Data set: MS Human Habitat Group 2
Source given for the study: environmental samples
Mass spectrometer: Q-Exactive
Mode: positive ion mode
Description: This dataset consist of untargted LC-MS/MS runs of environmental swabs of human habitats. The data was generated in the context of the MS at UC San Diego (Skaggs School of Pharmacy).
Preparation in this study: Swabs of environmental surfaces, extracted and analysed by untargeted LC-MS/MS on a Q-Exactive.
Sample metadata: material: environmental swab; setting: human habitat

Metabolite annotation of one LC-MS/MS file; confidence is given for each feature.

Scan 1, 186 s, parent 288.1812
81.0704 6 C6H9+
83.0860 11 C6H11+
86.0969 55 C5H12N+
95.0860 6 C7H11+
97.1016 13 C7H13+
107.0858 8 C8H11+
111.0807 7 C7H11O+
115.0504 7
118.0864 34 C5H12NO2+
125.0962 15
132.1019 10 C6H14NO2+
169.0859 16 C9H13O3+
189.1121 9 C9H17O4+ (loss of C5H9NO)
209.1533 5 C13H21O2+ (loss of CH5NO3)
224.1643 100 C13H22NO2+ (loss of CH2O2 + H2O)
225.1675 18
242.1748 68 C13H24NO3+ (loss of CH2O2)
243.1779 14
255.1587 10
270.1708 19 C14H24NO4+ (loss of H2O)
270.2423 6
271.1424 6
What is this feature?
C14H26NO5+; most likely C14H25NO5 as [M+H]+. No structure assigned. Likely class: Carboxylic acids and derivatives. Estimated probability 0.99.

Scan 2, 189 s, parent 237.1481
81.0704 40 C6H9+
93.0703 41 C7H9+
95.0496 35 C6H7O+
95.0860 38 C7H11+
99.0445 30
99.0809 31
105.0702 30 C8H9+
107.0859 39 C8H11+
109.0651 60 C7H9O+
119.0857 32 C9H11+
121.0650 37 C8H9O+
123.0806 40
133.1012 40 C10H13+
135.0805 46 C9H11O+
139.0753 70 C8H11O2+ (loss of C6H10O)
149.0960 36 C10H13O+ (loss of C4H8O2)
151.0753 47 C9H11O2+ (loss of C5H10O)
153.0909 32
201.1274 27 C14H17O+ (loss of 2 H2O)
219.1377 74 C14H19O2+ (loss of H2O)
221.1171 35
237.1516 100 C14H21O3+ (precursor)
What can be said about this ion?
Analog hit: Dihydroartemisinin | CC1CCC2C(C)C(O)OC3OC4(C)CCC1C32OO4 | [M+H-2H2O]+ | delta -12.0000 | -C. That gives C14H21O3+. The link is tentative.

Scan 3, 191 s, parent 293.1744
81.0704 18 C6H9+
93.0703 23 C7H9+
95.0859 29 C7H11+
99.0444 33 C5H7O2+
101.0601 100 C5H9O2+
105.0714 17
107.0858 34 C8H11+
109.0650 21 C7H9O+
109.1015 19 C8H13+
111.0807 17 C7H11O+
119.0857 19 C9H11+
123.0805 22
125.0961 28
127.0754 17 C7H11O2+
133.1012 20 C10H13+
135.0804 29 C9H11O+
147.1167 18 C11H15+
149.0960 25 C10H13O+
153.0909 40 C9H13O2+
209.1171 18 C12H17O3+ (loss of C5H8O)
275.1685 16
293.1785 23 C17H25O4+ (precursor)
What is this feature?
The ion is C17H25O4+. Estimated probability 0.99.

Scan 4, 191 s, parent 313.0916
81.0704 8 C6H9+
85.0290 5 C4H5O2+
93.0702 7 C7H9+
95.0495 5 C6H7O+
95.0870 8
97.0652 6 C6H9O+
97.1016 5 C7H13+
99.0455 6
107.0858 8 C8H11+
109.0650 7 C7H9O+
111.0443 7 C6H7O2+
111.0806 6 C7H11O+
123.0806 6
125.0598 10 C7H9O2+
125.0961 11
139.0752 5 C8H11O2+
149.0596 7 C9H9O2+
151.0389 100 C8H7O3+
152.0422 9
169.0493 7 C8H9O4+
172.0602 33
267.1744 7
Identity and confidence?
The ion is C14H17O8+. Estimated probability 0.98.

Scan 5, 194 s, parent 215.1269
79.0548 7 C6H7+
81.0704 10 C6H9+
83.0860 4
86.0606 16
95.0860 25 C7H11+
97.1016 5 C7H13+
105.0702 22 C8H9+
107.0858 6 C8H11+
109.1015 5 C8H13+
123.0806 100
124.0839 10
125.0960 4
133.0648 9 C9H9O+ (loss of C2H10O3)
133.1013 4 C10H13+ (loss of CH6O4)
151.0753 99 C9H11O2+ (loss of C2H8O2)
152.0787 11
157.1011 17
169.0857 5 C9H13O3+ (loss of C2H6O)
171.1166 5
197.1167 9 C11H17O3+ (loss of H2O)
199.1112 4
215.1272 16 C11H19O4+ (precursor)
Identity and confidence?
C11H19O4+; most likely C11H18O4 as [M+H]+. No structure assigned. Estimated probability 0.92.

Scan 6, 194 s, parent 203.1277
79.0548 9 C6H7+
81.0704 33 C6H9+
83.0497 9 C5H7O+
93.0703 26 C7H9+
95.0859 16 C7H11+
97.0652 17 C6H9O+
97.1016 23 C7H13+
105.0702 4 C8H9+ (loss of C2H10O4)
107.0858 8 C8H11+ (loss of C2H8O4)
111.1171 13 C8H15+ (loss of C2H4O4)
119.0857 5 C9H11+ (loss of CH8O4)
121.1013 75 C9H13+ (loss of CH6O4)
122.1046 9
131.0855 8 C10H11+ (loss of H8O4)
139.1117 100 C9H15O+ (loss of CH2O2 + H2O)
140.1150 12
145.0644 4
145.1010 6
149.0960 10 C10H13O+ (loss of 3 H2O)
185.1169 7 C10H17O3+ (loss of H2O)
187.1326 4
203.1274 51 C10H19O4+ (precursor)
Annotation?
C10H19O4+; most likely C10H18O4 as [M+H]+. No structure assigned. Estimated probability 0.98.
Ranked candidates for C10H18O4 [M+H]+: Sebacic acid, O=C(O)CCCCCCCCC(=O)O, p=39%; none of these, p=61%

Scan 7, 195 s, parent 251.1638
81.0704 62 C6H9+
85.0653 79 C5H9O+
93.0703 100 C7H9+
95.0859 78 C7H11+
99.0445 82 C5H7O2+
105.0702 72 C8H9+
107.0858 83 C8H11+
109.0650 71 C7H9O+
109.1015 66 C8H13+
111.0807 50 C7H11O+
119.0857 71 C9H11+
123.0806 80
125.0962 72
133.1012 98 C10H13+
135.0805 52 C9H11O+
135.1169 53 C10H15+
145.1010 55 C11H13+
147.1167 57 C11H15+
151.1117 60
175.1117 65
233.1570 57
251.1672 84 C15H23O3+ (precursor)
What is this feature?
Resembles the [M+H-2H2O]+ spectrum of 5-hydroxyculmorin (CC1(C)C(O)CCC2(C)C3C(O)CC2(C)C(O)C31, m/z 219.1743); the precursor differs by +O2. Ion formula C15H23O3+. The formula is firmer than the structure.

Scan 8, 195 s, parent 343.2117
81.0704 10 C6H9+
83.0497 7 C5H7O+
93.0703 9 C7H9+
95.0496 8 C6H7O+
95.0860 13 C7H11+
97.0652 7 C6H9O+
99.0445 12 C5H7O2+
107.0495 10 C7H7O+
107.0859 11 C8H11+
109.0651 11 C7H9O+
109.1015 8 C8H13+
111.0808 6 C7H11O+
123.0806 7
125.0962 12
127.0754 6 C7H11O2+
131.0492 7 C9H7O+
140.0467 6
153.0908 6 C9H13O2+
155.0703 7 C8H11O3+
181.0494 100 C9H9O4+
182.0529 11
291.2000 7
Annotation?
The ion is C18H31O6+. This ion alone may not settle the call. Estimated probability 0.92.

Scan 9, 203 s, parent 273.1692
79.0548 11 C6H7+
81.0704 18 C6H9+
83.0860 12 C6H11+
93.0703 22 C7H9+
95.0859 19 C7H11+
97.0652 27 C6H9O+
107.0858 28 C8H11+
109.1014 11 C8H13+
111.0807 11 C7H11O+
111.1170 9 C8H15+
121.1013 9 C9H13+
135.1168 100 C10H15+
136.1201 14
145.1011 9 C11H13+
153.1273 66 C10H17O+
163.1116 11 C11H15O+
181.1222 8 C11H17O2+ (loss of C3H8O3)
197.0959 11
199.1325 11 C11H19O3+ (loss of C3H6O2)
217.1432 89 C11H21O4+ (loss of C3H4O)
218.1466 14
273.1692 81 C14H25O5+ (precursor)
Identity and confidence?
C14H25O5+; most likely C14H24O5 as [M+H]+. No structure assigned. Estimated probability 0.85.

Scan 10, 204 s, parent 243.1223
79.0547 11 C6H7+
81.0704 19 C6H9+
83.0860 28 C6H11+
93.0703 10 C7H9+
95.0859 16 C7H11+
97.1016 84 C7H13+
107.0858 29 C8H11+
109.1014 12 C8H13+
119.0856 9 C9H11+
125.0962 100
133.1012 11 C10H13+
135.0805 10 C9H11O+
135.1168 9 C10H15+
153.0908 9 C9H13O2+ (loss of C3H6O3)
163.1116 14 C11H15O+ (loss of CH4O4)
170.1174 37
171.1015 16 C9H15O3+ (loss of C3H4O2)
189.1120 85 C9H17O4+ (loss of C3H2O)
189.1633 11
190.1154 9
226.1799 22
227.1273 44
Which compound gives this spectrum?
The ion is C12H19O5+. Estimated probability 0.97.

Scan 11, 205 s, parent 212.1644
81.0704 30 C6H9+
83.0861 38 C6H11+
93.0703 31 C7H9+
95.0859 21 C7H11+
97.0652 16 C6H9O+
107.0858 33 C8H11+
109.1014 17 C8H13+
111.0807 18 C7H11O+
121.1013 22 C9H13+ (loss of C3H9NO2)
125.0961 10
135.1168 13 C10H15+ (loss of C2H7NO2)
137.0960 12 C9H13O+ (loss of C3H9NO)
149.0597 12
149.1324 62 C11H17+ (loss of CH5NO2)
153.0909 19 C9H13O2+ (loss of C3H9N)
159.1167 12 C12H15+ (loss of 2 H2O + NH3)
166.1589 75 C11H20N+ (loss of CH2O2)
167.1429 21 C11H19O+ (loss of CH3NO)
169.0859 13
184.1695 16 C11H22NO+ (loss of CO)
195.1379 11 C12H19O2+ (loss of NH3)
212.1643 100 C12H22NO2+ (precursor)
Annotation?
The ion is C12H22NO2+. Estimated probability 1.00.

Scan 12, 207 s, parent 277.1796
81.0704 39 C6H9+
93.0703 51 C7H9+
95.0859 58 C7H11+
99.0455 28
105.0702 39 C8H9+
107.0858 53 C8H11+
109.0650 41 C7H9O+
109.1014 36 C8H13+
119.0858 34 C9H11+
121.1013 45 C9H13+
125.0961 37
131.0856 57 C10H11+
133.1011 37 C10H13+
135.0804 31 C9H11O+
145.1011 50 C11H13+
149.0981 34
157.1032 31
159.1190 29
173.0959 34 C12H13O+
189.1146 62
191.1065 100 C12H15O2+ (loss of C5H10O)
259.1732 39
Annotation?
The ion is C17H25O3+. Estimated probability 0.99.

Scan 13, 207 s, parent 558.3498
89.0602 18 C4H9O2+
97.1016 6 C7H13+
99.0444 4
107.0858 4
125.0961 9
133.0859 11 C6H13O3+
215.1276 100 C11H19O4+
216.1310 15
259.1536 14 C13H23O5+
303.1798 10 C15H27O6+
347.2062 5
523.3104 6 C25H47O11+ (loss of H2O + NH3)
Which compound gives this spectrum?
C25H52NO12+; most likely C25H48O12 as [M+NH4]+. No structure assigned. Estimated probability 0.93.
Ranked candidates for C25H48O12 [M+NH4]+: O=C(O)CCCCCCCC(=O)OCCOCCOCCOCCOCCOCCOCCOCCO (in silico), p=9%; O=C(CCCCCCCC(=O)OCCOCCOCCOCCO)OCCOCCOCCOCCO (in silico), p=4%; none of these, p=87%

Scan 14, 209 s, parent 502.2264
81.0705 9 C6H9+
89.0602 15 C4H9O2+
95.0496 9 C6H7O+
97.1016 22 C7H13+
99.0444 9 C5H7O2+
107.0858 14 C8H11+
109.0650 10 C7H9O+
123.0807 8
125.0962 44
133.0860 8 C6H13O3+
135.0804 10 C9H11O+
149.0233 72 C8H5O3+
150.0286 8
153.0911 9 C9H13O2+
171.1038 10 C12H13N+•
189.1120 34 C9H17O4+
223.0599 46 C11H11O5+
227.1274 27 C12H19O4+
245.1381 100 C12H21O5+
246.1416 17
467.1896 23 C23H31O10+ (loss of H2O + NH3)
468.1934 8
Best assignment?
C23H36NO11+; most likely C23H32O11 as [M+NH4]+. No structure assigned. Estimated probability 0.99.

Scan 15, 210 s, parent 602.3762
87.0445 4 C4H7O2+
89.0602 22 C4H9O2+
97.1015 5 C7H13+
99.0455 4
107.0859 4 C8H11+
125.0961 8
133.0859 14 C6H13O3+
177.1122 4
197.1199 3
215.1276 100 C11H19O4+
216.1311 13
259.1537 15 C13H23O5+
303.1797 12 C15H27O6+
347.2061 5
567.3374 5 C27H51O12+ (loss of H2O + NH3)
Annotation?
C27H56NO13+; most likely C27H52O13 as [M+NH4]+. No structure assigned. Estimated probability 0.96.
Ranked candidates for C27H52O13 [M+NH4]+: O=C(O)CCCCCCCC(=O)OCCOCCOCCOCCOCCOCCOCCOCCOCCO (in silico), p=15%; O=C(CCCCCCCC(=O)OCCOCCOCCOCCOCCO)OCCOCCOCCOCCO (in silico), p=7%; none of these, p=78%

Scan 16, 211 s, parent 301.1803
81.0693 21 C6H9+
85.0642 37 C5H9O+
93.0691 12 C7H9+
95.0847 19 C7H11+
97.0640 11 C6H9O+
99.0432 16 C5H7O2+
100.0748 13
107.0858 12 C8H11+
109.1014 11 C8H13+
111.0443 15 C6H7O2+
121.1013 12 C9H13+
128.0707 25
133.1011 11 C10H13+
135.0803 12 C9H11O+
137.0596 46 C8H9O2+
197.0961 16 C14H13O+
225.1273 34 C16H17O+ (loss of C3H8O2)
241.0860 10
265.1580 11 C19H21O+ (loss of 2 H2O)
267.1591 13
283.1689 100 C19H23O2+ (loss of H2O)
284.1739 24
Best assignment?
The ion is C19H25O3+. Estimated probability 0.98.

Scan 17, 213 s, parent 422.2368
83.0861 44 C6H11+
93.0703 14 C7H9+
97.0652 16 C6H9O+
97.1016 21 C7H13+
107.0859 17 C8H11+
111.0807 40 C7H11O+
125.0962 48
135.0805 15 C9H11O+
143.0703 39 C7H11O3+
157.0880 25 C11H11N+•
175.0966 55 C8H15O4+
189.1120 44 C9H17O4+
199.0963 20 C10H15O4+
213.1120 100 C11H17O4+
214.1153 17
217.1068 62 C10H17O5+
227.1275 82 C12H19O4+
231.1262 60 C14H17NO2+•
245.1379 72 C12H21O5+
369.1922 18 C19H29O7+ (loss of 2 H2O + NH3)
387.2010 88 C19H31O8+ (loss of H2O + NH3)
388.2053 23
Best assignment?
The ion is C19H36NO9+. Likely class: Glycerolipids. Estimated probability 1.00.

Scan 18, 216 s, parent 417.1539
81.0704 9 C6H9+
95.0860 8 C7H11+
99.0444 38 C5H7O2+
107.0858 10 C8H11+
109.0650 8 C7H9O+
109.1014 8 C8H13+
111.0808 7 C7H11O+
123.0821 8
125.0962 14
131.0493 8 C9H7O+
163.0754 8 C10H11O2+
167.0702 100 C9H11O3+
168.0735 11
173.0596 19 C11H9O2+
181.0494 57 C9H9O4+
191.0701 38 C11H11O3+
205.0890 9
227.1310 10
233.0807 11 C13H13O4+
330.1094 7
383.2060 8
387.1435 12 C21H23O7+ (loss of CH2O)
Which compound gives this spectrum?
The ion is C22H25O8+. Estimated probability 0.96.

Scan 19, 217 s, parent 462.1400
75.0447 4 C3H7O2+
83.0497 5 C5H7O+
95.0860 5 C7H11+
97.1016 4 C7H13+
99.0445 5 C5H7O2+
107.0859 6 C8H11+
109.0651 5 C7H9O+
125.0962 9
149.0233 100 C8H5O3+
150.0266 11
185.0960 6 C13H13O+
189.1120 4 C9H17O4+
205.0495 40 C11H9O4+
206.0528 6
223.0599 22 C11H11O5+
227.1272 6 C12H19O4+
279.0861 6 C14H15O6+
297.0966 39 C14H17O7+
298.1001 7
389.2502 9
427.1024 21 C22H19O9+ (loss of H2O + NH3)
428.1059 7
What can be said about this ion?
C22H24NO10+; most likely C22H20O10 as [M+NH4]+. No structure assigned. Estimated probability 0.97.

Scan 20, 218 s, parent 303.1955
81.0704 6 C6H9+
85.0653 5 C5H9O+
93.0703 5 C7H9+
95.0859 7 C7H11+
99.0444 5 C5H7O2+
107.0857 6 C8H11+
109.1014 4 C8H13+
137.0596 23 C8H9O2+
171.0802 62 C12H11O+
172.0835 10
181.1010 5
189.0907 5 C12H13O2+
227.1428 41 C16H19O+ (loss of C3H8O2)
228.1460 9
229.1222 21 C15H17O2+ (loss of C4H10O)
239.1427 6 C17H19O+ (loss of C2H8O2)
257.1531 30 C17H21O2+ (loss of C2H6O)
258.1566 7
267.1733 11 C19H23O+ (loss of 2 H2O)
285.1480 6
285.1839 15 C19H25O2+ (loss of H2O)
303.1946 100 C19H27O3+ (precursor)
Which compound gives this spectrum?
The ion is C19H27O3+. Estimated probability 1.00.

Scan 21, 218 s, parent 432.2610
79.0548 7 C6H7+
81.0704 9 C6H9+
83.0861 12 C6H11+
93.0713 9
95.0859 8 C7H11+
97.1015 21 C7H13+
99.0444 7 C5H7O2+
107.0858 24 C8H11+
111.0806 7 C7H11O+
123.0820 7
125.0962 38
135.0804 18 C9H11O+
142.1225 8 C8H16NO+
153.0908 19 C9H13O2+
170.1174 100 C9H16NO2+
171.1229 11
189.1120 23 C9H17O4+
227.1274 43 C12H19O4+
244.1539 10 C12H22NO4+
245.1420 16
414.2483 29 C21H36NO7+ (loss of H2O)
415.2533 10
Annotation?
C21H38NO8+; most likely C21H37NO8 as [M+H]+. No structure assigned. Estimated probability 0.92.

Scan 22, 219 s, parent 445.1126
75.0446 4 C3H7O2+
99.0444 4
107.0858 4
123.0805 3
125.0961 8
143.1066 4
149.0232 100 C8H5O3+
150.0266 9
205.0493 27 C11H9O4+
206.0527 3
223.0598 13 C11H11O5+
297.0964 18 C14H17O7+
298.0999 4
Identity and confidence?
Ion formula probably C22H21O10+. Estimated probability 0.59.

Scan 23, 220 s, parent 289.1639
79.0547 8 C6H7+
81.0704 15 C6H9+
83.0497 17 C5H7O+
83.0860 20 C6H11+
93.0703 10 C7H9+
95.0859 10 C7H11+
97.1016 62 C7H13+
101.0601 72 C5H9O2+
104.0709 12
107.0858 19 C8H11+
109.0650 8 C7H9O+
109.1014 9 C8H13+
111.0443 80 C6H7O2+
125.0962 100
126.0994 9
129.0546 56 C6H9O3+
133.1012 8 C10H13+
135.0803 8 C9H11O+
143.1066 58 C8H15O2+
147.0650 37 C6H11O4+
253.1425 15 C14H21O4+ (loss of 2 H2O)
273.1830 8
What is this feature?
The ion is C14H25O6+. Estimated probability 0.99.

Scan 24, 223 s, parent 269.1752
81.0705 77 C6H9+
83.0861 34 C6H11+
93.0703 53 C7H9+
95.0860 68 C7H11+
97.0652 34 C6H9O+
107.0859 59 C8H11+
109.1015 41 C8H13+
111.0807 27 C7H11O+
121.1013 46 C9H13+
123.0806 28
125.0962 50
133.1012 26 C10H13+
139.0754 27 C8H11O2+
149.1325 59 C11H17+
165.0699 37
165.1273 37 C11H17O+
167.1429 28 C11H19O+
183.0803 42
211.0753 49
231.1589 26 C12H23O4+ (loss of C3H2)
233.1539 27 C15H21O2+ (loss of 2 H2O)
269.1742 100 C15H25O4+ (precursor)
Annotation?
The ion is C15H25O4+. Estimated probability 1.00.

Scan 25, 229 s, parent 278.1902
84.0813 8 C5H10N+
91.0547 31 C7H7+
92.0580 3
105.0702 27 C8H9+
106.0734 2
117.0700 25 C9H9+
118.0734 3
129.0699 2 C10H9+
155.0854 7 C12H11+
178.0775 3
179.0852 3 C14H11+ (loss of C6H13N)
191.0853 13 C15H11+ (loss of C5H13N)
192.0893 3
193.1011 1
204.0933 2
205.1010 6 C16H13+ (loss of C4H11N)
206.1041 2
218.1089 6 C17H14+•
219.1123 1
233.1322 42 C18H17+ (loss of C2H7N)
234.1356 10
278.1900 100 C20H24N+ (precursor)
What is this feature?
The ion is C20H24N+. Likely class: Dibenzocycloheptenes. Estimated probability 1.00.
